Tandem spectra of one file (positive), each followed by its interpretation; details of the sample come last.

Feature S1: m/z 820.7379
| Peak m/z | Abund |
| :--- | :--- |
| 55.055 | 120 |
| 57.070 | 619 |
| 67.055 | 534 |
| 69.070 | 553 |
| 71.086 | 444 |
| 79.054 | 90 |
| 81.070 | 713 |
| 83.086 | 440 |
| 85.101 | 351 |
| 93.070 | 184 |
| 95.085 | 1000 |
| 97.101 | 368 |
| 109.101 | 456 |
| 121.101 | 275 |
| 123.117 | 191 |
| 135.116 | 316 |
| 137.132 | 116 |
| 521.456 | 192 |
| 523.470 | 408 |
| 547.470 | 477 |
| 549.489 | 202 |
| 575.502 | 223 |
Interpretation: triacylglycerol; TG 48:2; C51H94O6; [M+NH4]+. RT = 655 s.
Peak formulas, by exact mass: 55.055 C4H7+ | 57.070 C4H9+ | 67.055 C5H7+ | 69.070 C5H9+ | 71.086 C5H11+ | 79.054 C6H7+ | 81.070 C6H9+ | 83.086 C6H11+ | 85.101 C6H13+ | 93.070 C7H9+ | 95.085 C7H11+ | 97.101 C7H13+ | 109.101 C8H13+ | 121.101 C9H13+ | 123.117 C9H15+ | 135.116 C10H15+ | 137.132 C10H17+ | 521.456 C33H61O4+ | 523.470 C33H63O4+ | 547.470 C35H63O4+ | 549.489 C35H65O4+ | 575.502 C37H67O4+

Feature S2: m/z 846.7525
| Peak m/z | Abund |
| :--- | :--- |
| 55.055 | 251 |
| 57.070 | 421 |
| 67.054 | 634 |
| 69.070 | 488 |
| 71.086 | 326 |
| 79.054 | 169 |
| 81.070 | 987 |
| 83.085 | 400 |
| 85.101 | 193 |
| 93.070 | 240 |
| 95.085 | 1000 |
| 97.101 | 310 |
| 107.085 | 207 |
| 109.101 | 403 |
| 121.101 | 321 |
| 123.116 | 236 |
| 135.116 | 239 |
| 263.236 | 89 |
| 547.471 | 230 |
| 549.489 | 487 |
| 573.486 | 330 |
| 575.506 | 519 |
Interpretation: triacylglycerol; TG 50:3; C53H96O6; [M+NH4]+. Sum composition; the individual chains are not resolved. RT = 683 s.
Peak formulas, by exact mass: 55.055 C4H7+ | 57.070 C4H9+ | 67.054 C5H7+ | 69.070 C5H9+ | 71.086 C5H11+ | 79.054 C6H7+ | 81.070 C6H9+ | 83.085 C6H11+ | 85.101 C6H13+ | 93.070 C7H9+ | 95.085 C7H11+ | 97.101 C7H13+ | 107.085 C8H11+ | 109.101 C8H13+ | 121.101 C9H13+ | 123.116 C9H15+ | 135.116 C10H15+ | 263.236 C18H31O+ | 547.471 C35H63O4+ | 549.489 C35H65O4+ | 573.486 C37H65O4+

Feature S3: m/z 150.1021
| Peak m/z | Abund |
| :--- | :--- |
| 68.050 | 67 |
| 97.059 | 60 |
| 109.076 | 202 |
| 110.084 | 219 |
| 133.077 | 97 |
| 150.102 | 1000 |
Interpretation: Composition C8H12N3+; not identified further. RT = 692 s.
Peak formulas, by exact mass: 68.050 C4H6N+ loss of C4H6N2 | 109.076 C6H9N2+ loss of C2H3N | 133.077 C8H9N2+ loss of NH3 | 150.102 precursor

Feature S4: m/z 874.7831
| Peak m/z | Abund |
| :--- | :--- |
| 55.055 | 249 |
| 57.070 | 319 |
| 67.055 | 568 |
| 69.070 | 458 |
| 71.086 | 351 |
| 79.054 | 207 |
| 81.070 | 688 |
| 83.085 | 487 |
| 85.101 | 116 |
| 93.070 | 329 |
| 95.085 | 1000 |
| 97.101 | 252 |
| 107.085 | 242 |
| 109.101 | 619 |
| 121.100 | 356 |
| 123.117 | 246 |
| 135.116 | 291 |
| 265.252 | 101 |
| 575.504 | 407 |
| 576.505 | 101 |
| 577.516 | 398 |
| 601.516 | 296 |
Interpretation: Level 3: TG 52:3 | C55H100O6 | [M+NH4]+. RT = 697 s.
Peak formulas, by exact mass: 55.055 C4H7+ | 57.070 C4H9+ | 67.055 C5H7+ | 69.070 C5H9+ | 71.086 C5H11+ | 79.054 C6H7+ | 81.070 C6H9+ | 83.085 C6H11+ | 85.101 C6H13+ | 93.070 C7H9+ | 95.085 C7H11+ | 97.101 C7H13+ | 107.085 C8H11+ | 109.101 C8H13+ | 121.100 C9H13+ | 123.117 C9H15+ | 135.116 C10H15+ | 265.252 C18H33O+ | 575.504 C37H67O4+ | 577.516 C37H69O4+ | 601.516 C39H69O4+

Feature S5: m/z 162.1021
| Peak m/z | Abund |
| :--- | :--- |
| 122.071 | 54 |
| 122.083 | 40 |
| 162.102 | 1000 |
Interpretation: Composition C9H12N3+; not identified further. RT = 702 s.
Peak formulas, by exact mass: 122.071 C6H8N3+ loss of C3H4 | 122.083 C7H10N2+• | 162.102 precursor

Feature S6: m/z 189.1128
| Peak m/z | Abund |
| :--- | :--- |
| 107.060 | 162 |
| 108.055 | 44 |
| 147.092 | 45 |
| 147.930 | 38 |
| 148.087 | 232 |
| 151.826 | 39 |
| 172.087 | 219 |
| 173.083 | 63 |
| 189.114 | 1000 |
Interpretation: Composition C10H13N4+; not identified further. RT = 703 s.
Peak formulas, by exact mass: 107.060 C6H7N2+ loss of C4H6N2 | 108.055 C5H6N3+ loss of C5H7N | 147.092 C9H11N2+ loss of CH2N2 | 148.087 C8H10N3+ loss of C2H3N | 172.087 C10H10N3+ loss of NH3 | 189.114 precursor

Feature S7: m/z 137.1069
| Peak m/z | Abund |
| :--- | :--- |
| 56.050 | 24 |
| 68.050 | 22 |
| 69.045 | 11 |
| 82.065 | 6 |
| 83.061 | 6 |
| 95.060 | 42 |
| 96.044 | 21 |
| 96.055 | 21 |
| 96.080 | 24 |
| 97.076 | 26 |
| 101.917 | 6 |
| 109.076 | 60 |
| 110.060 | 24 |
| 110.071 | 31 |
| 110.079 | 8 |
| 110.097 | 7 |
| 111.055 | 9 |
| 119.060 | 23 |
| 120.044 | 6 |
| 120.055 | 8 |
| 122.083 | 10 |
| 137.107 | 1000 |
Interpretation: Composition C8H13N2+; not identified further. RT = 703 s.
Peak formulas, by exact mass: 56.050 C3H6N+ loss of C5H7N | 68.050 C4H6N+ loss of C4H7N | 69.045 C3H5N2+ loss of C5H8 | 82.065 C5H8N+ loss of C3H5N | 83.061 C4H7N2+ loss of C4H6 | 95.060 C5H7N2+ loss of C3H6 | 96.080 C6H10N+ loss of C2H3N | 97.076 C5H9N2+ loss of C3H4 | 109.076 C6H9N2+ loss of C2H4 | 110.097 C7H12N+ loss of HCN | 122.083 C7H10N2+• | 137.107 precursor

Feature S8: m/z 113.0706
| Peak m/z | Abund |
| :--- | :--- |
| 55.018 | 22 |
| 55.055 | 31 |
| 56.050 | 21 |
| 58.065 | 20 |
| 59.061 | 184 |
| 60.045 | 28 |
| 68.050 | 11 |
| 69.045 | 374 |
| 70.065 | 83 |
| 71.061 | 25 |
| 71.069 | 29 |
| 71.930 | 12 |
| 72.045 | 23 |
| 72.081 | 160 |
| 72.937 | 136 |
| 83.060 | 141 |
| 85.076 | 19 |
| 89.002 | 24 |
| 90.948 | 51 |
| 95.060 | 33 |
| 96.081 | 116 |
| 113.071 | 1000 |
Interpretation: Ion C5H9N2O+, likely [M+H]+ of C5H8N2O; structure open. RT = 705 s.
Candidates for C5H8N2O [M+H]+, with the chance of each: OCCn1ccnc1: 0.18 | other: 0.82
Peak formulas, by exact mass: 55.018 C3H3O+ loss of C2H6N2 | 55.055 C4H7+ loss of CH2N2O | 56.050 C3H6N+ loss of C2H3NO | 58.065 C3H8N+ loss of C2HNO | 59.061 C2H7N2+ loss of C3H2O | 60.045 C2H6NO+ loss of C3H3N | 69.045 C3H5N2+ loss of C2H4O | 70.065 C4H8N+ loss of HNCO | 71.061 C3H7N2+ loss of C2H2O | 72.045 C3H6NO+ loss of C2H3N | 83.060 C4H7N2+ loss of CH2O | 85.076 C4H9N2+ loss of CO | 95.060 C5H7N2+ loss of H2O | 113.071 precursor

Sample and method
Sample origin: Mus musculus
Mass spectrometer: Q Exactive
Study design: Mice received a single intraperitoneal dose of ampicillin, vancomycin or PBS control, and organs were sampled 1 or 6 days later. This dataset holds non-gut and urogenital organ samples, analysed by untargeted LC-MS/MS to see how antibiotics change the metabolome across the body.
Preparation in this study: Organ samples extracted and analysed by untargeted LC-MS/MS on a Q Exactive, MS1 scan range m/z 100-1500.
This injection: material: liver; sex: female
Project: ABX 3D Mouse Plates 22-28
Tags: 3DMouse
Repository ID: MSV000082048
